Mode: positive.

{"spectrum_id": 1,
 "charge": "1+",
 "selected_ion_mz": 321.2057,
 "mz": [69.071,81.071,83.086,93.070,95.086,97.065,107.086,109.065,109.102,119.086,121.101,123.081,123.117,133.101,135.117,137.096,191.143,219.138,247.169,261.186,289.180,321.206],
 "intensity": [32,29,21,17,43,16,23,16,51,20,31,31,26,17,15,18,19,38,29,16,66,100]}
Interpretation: The ion is C19H29O4+. (p = 1.00). tR 679 s.
Peaks:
  321.206 C19H29O4+ precursor
  289.180 C18H25O3+ (loss of CH4O)
  261.186 C17H25O2+ (loss of C2H4O2)
  247.169 C16H23O2+ (loss of C3H6O2)
  219.138 C14H19O2+
  191.143 C13H19O+
  137.096 C9H13O+
  135.117 C10H15+
  123.117 C9H15+
  119.086 C9H11+
  109.102 C8H13+
  109.065 C7H9O+
  107.086 C8H11+
  97.065 C6H9O+
  95.086 C7H11+
  93.070 C7H9+
  83.086 C6H11+
  81.071 C6H9+
  69.071 C5H9+

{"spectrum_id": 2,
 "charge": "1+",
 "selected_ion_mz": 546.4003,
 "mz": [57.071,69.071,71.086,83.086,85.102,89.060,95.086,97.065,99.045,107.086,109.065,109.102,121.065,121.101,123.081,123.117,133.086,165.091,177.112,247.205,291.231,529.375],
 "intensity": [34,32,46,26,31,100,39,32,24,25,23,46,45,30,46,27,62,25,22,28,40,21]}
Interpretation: C29H56NO8+; most likely C29H52O8 as [M+NH4]+. No structure assigned. (p = 0.99). tR 677 s.
Peaks:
  529.375 C29H53O8+ (loss of NH3)
  247.205 C17H27O+
  165.091 C10H13O2+
  123.117 C9H15+
  121.065 C8H9O+
  109.102 C8H13+
  109.065 C7H9O+
  107.086 C8H11+
  99.045 C5H7O2+
  97.065 C6H9O+
  95.086 C7H11+
  85.102 C6H13+
  83.086 C6H11+
  71.086 C5H11+
  69.071 C5H9+
  57.071 C4H9+
Structure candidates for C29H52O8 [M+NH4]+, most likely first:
  0.10 CCCCCCCCCc1ccc(OCCOCCOCCOCCOCCOCCOCCO)cc1
  0.90 none of these

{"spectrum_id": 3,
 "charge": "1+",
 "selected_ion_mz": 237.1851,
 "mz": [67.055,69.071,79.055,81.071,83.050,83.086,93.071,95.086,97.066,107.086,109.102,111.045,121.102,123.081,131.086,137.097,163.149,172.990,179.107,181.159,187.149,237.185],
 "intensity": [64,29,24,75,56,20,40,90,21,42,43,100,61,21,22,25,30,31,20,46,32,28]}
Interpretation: The ion is C15H25O2+. (p = 1.00). tR 672 s.
Peaks:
  237.185 C15H25O2+ precursor
  187.149 C14H19+ (loss of CH6O2)
  181.159 C12H21O+ (loss of C3H4O)
  179.107 C11H15O2+ (loss of C4H10)
  163.149 C12H19+ (loss of C3H6O2)
  137.097 C9H13O+
  111.045 C6H7O2+
  109.102 C8H13+
  107.086 C8H11+
  97.066 C6H9O+
  95.086 C7H11+
  93.071 C7H9+
  83.086 C6H11+
  83.050 C5H7O+
  81.071 C6H9+
  79.055 C6H7+
  69.071 C5H9+
  67.055 C5H7+

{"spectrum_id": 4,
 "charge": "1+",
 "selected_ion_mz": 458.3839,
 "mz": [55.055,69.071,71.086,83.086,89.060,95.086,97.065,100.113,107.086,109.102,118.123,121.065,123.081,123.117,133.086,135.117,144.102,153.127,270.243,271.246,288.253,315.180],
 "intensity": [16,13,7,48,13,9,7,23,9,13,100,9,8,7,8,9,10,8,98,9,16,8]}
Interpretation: C26H52NO5+; most likely C26H51NO5 as [M+H]+. No structure assigned. (p = 0.95). tR 681 s.
Peaks:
  153.127 C10H17O+
  144.102 C7H14NO2+
  135.117 C10H15+
  123.117 C9H15+
  121.065 C8H9O+
  118.123 C6H16NO+
  109.102 C8H13+
  107.086 C8H11+
  100.113 C6H14N+
  97.065 C6H9O+
  95.086 C7H11+
  83.086 C6H11+
  71.086 C5H11+
  69.071 C5H9+
  55.055 C4H7+

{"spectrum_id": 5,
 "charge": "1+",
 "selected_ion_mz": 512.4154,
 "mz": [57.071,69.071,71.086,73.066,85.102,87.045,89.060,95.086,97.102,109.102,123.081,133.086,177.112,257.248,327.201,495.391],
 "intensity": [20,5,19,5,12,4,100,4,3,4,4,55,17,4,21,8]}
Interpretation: Level 3: related to the [M+NH4]+ ion of Polidocanol, CCCCCCCCCCCCOCCOCCOCCOCCOCCOCCOCCOCCOCCO, with -C4H8O2 (-88.0524 Da). Likely C26H54O8, observed as [M+NH4]+. The link is tentative. tR 685 s.
Peaks:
  495.391 C26H55O8+ (loss of NH3)
  327.201 C14H31O8+
  257.248 C16H33O2+
  177.112 C8H17O4+
  97.102 C7H13+
  89.060 C4H9O2+
  87.045 C4H7O2+
  85.102 C6H13+
  73.066 C4H9O+
  71.086 C5H11+
  69.071 C5H9+
  57.071 C4H9+

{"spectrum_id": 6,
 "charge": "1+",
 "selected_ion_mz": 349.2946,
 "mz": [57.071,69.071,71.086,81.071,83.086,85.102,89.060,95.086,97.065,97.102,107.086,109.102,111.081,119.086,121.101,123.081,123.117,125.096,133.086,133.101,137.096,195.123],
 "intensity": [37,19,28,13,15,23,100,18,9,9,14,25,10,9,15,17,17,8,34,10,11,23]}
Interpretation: C19H41O5+; most likely C19H40O5 as [M+H]+. No structure assigned. Likely class: Organooxygen compounds. (p = 0.98). tR 678 s.
Peaks:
  195.123 C8H19O5+
  137.096 C9H13O+
  125.096 C8H13O+
  123.117 C9H15+
  119.086 C9H11+
  111.081 C7H11O+
  109.102 C8H13+
  107.086 C8H11+
  97.102 C7H13+
  97.065 C6H9O+
  95.086 C7H11+
  85.102 C6H13+
  83.086 C6H11+
  81.071 C6H9+
  71.086 C5H11+
  69.071 C5H9+
  57.071 C4H9+
Structure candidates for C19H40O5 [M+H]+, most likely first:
  0.43 2-[2-[2-(2-undecoxyethoxy)ethoxy]ethoxy]ethanol, CCCCCCCCCCCOCCOCCOCCOCCO
  0.57 none of these

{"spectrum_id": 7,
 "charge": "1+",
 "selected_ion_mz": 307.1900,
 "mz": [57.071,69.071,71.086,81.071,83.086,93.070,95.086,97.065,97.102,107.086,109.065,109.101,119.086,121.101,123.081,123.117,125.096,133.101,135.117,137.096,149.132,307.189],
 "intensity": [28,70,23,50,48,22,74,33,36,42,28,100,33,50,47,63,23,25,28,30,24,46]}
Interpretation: The ion is C18H27O4+. (p = 0.98). tR 684 s.
Peaks:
  307.189 C18H27O4+ precursor
  149.132 C11H17+
  137.096 C9H13O+
  135.117 C10H15+
  125.096 C8H13O+
  123.117 C9H15+
  119.086 C9H11+
  109.101 C8H13+
  109.065 C7H9O+
  107.086 C8H11+
  97.102 C7H13+
  97.065 C6H9O+
  95.086 C7H11+
  93.070 C7H9+
  83.086 C6H11+
  81.071 C6H9+
  71.086 C5H11+
  69.071 C5H9+
  57.071 C4H9+

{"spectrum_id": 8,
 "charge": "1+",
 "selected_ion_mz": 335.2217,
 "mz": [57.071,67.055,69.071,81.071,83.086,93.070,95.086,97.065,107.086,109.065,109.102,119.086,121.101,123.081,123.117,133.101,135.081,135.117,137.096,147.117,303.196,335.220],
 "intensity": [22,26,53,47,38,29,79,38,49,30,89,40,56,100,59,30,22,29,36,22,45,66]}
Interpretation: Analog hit: FA 18:3;O2 | [M+H-H2O]+ | delta +42.0106 | +C2H2O. That gives C20H31O4+. The formula is firmer than the structure. tR 677 s.
Peaks:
  335.220 C20H31O4+ precursor
  147.117 C11H15+
  137.096 C9H13O+
  135.117 C10H15+
  135.081 C9H11O+
  123.117 C9H15+
  119.086 C9H11+
  109.102 C8H13+
  109.065 C7H9O+
  107.086 C8H11+
  97.065 C6H9O+
  95.086 C7H11+
  93.070 C7H9+
  83.086 C6H11+
  81.071 C6H9+
  69.071 C5H9+
  67.055 C5H7+

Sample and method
Listed for the study as a whole: Synechococcus, environmental samples
Acquired on: Q Exactive
Method: Neg mode, MS1
Material: marine DOM
Dataset: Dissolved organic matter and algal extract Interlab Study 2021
